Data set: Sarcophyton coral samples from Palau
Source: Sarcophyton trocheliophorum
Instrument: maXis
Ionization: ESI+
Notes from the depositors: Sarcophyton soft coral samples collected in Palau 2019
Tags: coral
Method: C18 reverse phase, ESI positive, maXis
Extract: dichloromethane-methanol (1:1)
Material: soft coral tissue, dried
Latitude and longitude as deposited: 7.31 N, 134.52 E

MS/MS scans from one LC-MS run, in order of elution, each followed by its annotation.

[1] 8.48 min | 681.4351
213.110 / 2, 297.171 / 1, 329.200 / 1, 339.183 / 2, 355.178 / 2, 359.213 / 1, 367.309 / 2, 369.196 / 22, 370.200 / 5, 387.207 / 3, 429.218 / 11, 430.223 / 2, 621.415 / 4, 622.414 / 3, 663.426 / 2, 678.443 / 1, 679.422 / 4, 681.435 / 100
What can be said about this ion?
Formula C35H53FN10O3 ([M+H]+), rings plus double bonds: 14. No structure assigned.
Annotated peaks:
681.435 = C35H54FN10O3+ (precursor)
663.426 = C35H52FN10O2+ loss of H2O
622.414 = C34H51FN8O2+•
621.415 = C33H50FN10O+ loss of C2H4O2
429.218 = C27H29N2O3+
367.309 = C25H39N2+
355.178 = C17H20FN8+
329.200 = C15H26FN4O3+

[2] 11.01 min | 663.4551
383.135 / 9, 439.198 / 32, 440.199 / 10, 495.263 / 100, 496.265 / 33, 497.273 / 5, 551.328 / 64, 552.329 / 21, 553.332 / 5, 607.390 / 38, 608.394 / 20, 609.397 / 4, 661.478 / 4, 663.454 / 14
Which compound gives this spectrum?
Tris(2,4-di-tert-butylphenyl)phosphate, C42H63O4P, [M+H]+, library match (level 2). SMILES CC(C)(C)c1ccc(OP(=O)(Oc2ccc(C(C)(C)C)cc2C(C)(C)C)Oc2ccc(C(C)(C)C)cc2C(C)(C)C)c(C(C)(C)C)c1 A positional isomer or stereoisomer could give the same spectrum. (Organic acids and derivatives / Organic phosphoric acids and derivatives).
Annotated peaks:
663.454 = C42H64O4P+ (precursor)
607.390 = C38H56O4P+ loss of C4H8
551.328 = C34H48O4P+ loss of C8H16
